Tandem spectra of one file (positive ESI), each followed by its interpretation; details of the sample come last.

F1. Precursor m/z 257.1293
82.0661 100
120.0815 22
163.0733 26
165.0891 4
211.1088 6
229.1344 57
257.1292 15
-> The ion is C15H17N2O2+. Confidence 1.00. It comes off at 3.6 min.
Peak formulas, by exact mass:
  m/z 82.0661 C5H8N+
  m/z 120.0815 C8H10N+
  m/z 229.1344 C14H17N2O+
  m/z 257.1292 precursor

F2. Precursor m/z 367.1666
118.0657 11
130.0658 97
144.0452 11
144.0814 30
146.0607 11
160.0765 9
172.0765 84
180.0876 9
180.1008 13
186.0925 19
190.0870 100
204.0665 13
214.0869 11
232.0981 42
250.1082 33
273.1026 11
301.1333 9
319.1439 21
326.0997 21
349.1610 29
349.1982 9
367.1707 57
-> C21H23N2O4+; most likely C21H22N2O4 as [M+H]+. No structure assigned. Likely class: Indoles and derivatives. Confidence 0.93. It comes off at 3.7 min.
Chance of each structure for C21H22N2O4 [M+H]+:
  5,5-bis(1H-indol-3-yl)pentane-1,2,3,4-tetrol, OCC(O)C(O)C(O)C(c1c[nH]c2ccccc12)c1c[nH]c2ccccc12, p=0.18
  OCCc1c(C(c2c[nH]c3ccccc23)C(O)CO)[nH]c2ccc(O)cc12 (in silico), p=0.13
  not listed, p=0.69
Peak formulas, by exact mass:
  m/z 118.0657 C8H8N+
  m/z 130.0658 C9H8N+
  m/z 144.0452 C9H6NO+
  m/z 144.0814 C10H10N+
  m/z 146.0607 C9H8NO+
  m/z 160.0765 C10H10NO+
  m/z 172.0765 C11H10NO+
  m/z 186.0925 C12H12NO+
  m/z 190.0870 C11H12NO2+
  m/z 204.0665 C11H10NO3+
  m/z 214.0869 C13H12NO2+
  m/z 232.0981 C13H14NO3+
  m/z 250.1082 C13H16NO4+
  m/z 367.1707 precursor

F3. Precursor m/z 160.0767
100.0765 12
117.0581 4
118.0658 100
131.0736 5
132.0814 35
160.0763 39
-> The ion is C10H10NO+. Likely class: Indoles and derivatives. Confidence 1.00. It comes off at 3.6 min.
Peak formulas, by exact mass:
  m/z 118.0658 C8H8N+
  m/z 132.0814 C9H10N+
  m/z 160.0763 precursor

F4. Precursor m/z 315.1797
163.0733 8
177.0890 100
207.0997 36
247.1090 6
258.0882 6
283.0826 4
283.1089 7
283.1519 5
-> Not annotated. It comes off at 3.7 min.

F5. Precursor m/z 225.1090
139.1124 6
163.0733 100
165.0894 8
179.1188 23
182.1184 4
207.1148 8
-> Unknown. It comes off at 3.7 min.

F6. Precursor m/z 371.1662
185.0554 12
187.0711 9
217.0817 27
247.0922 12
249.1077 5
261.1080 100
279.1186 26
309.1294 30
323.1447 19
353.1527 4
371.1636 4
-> Not annotated. It comes off at 3.6 min.

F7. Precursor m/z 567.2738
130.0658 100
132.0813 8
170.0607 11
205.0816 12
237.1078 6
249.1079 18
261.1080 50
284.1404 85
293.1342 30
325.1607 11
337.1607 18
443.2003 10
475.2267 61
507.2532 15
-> The ion is C32H35N6O4+. Confidence 0.97. It comes off at 3.6 min.
Peak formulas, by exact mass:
  m/z 130.0658 C9H8N+
  m/z 132.0813 C9H10N+
  m/z 170.0607 C11H8NO+
  m/z 284.1404 C16H18N3O2+
  m/z 293.1342 C23H17+
  m/z 325.1607 C24H21O+
  m/z 337.1607 C25H21O+
  m/z 443.2003 C27H27N2O4+
  m/z 475.2267 C29H27N6O+
  m/z 507.2532 C30H31N6O2+

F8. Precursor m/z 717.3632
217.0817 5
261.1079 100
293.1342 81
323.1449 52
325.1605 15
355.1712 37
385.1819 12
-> No confident match or formula. It comes off at 3.6 min.

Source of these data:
Species: Epicoccum nigrum
Mass spectrometer: Q Exactive
Preparation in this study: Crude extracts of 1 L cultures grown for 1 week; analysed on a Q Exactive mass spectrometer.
Setting: dark
Time: 1 week
Material: crude extract of culture
Strain: cf0051
Title: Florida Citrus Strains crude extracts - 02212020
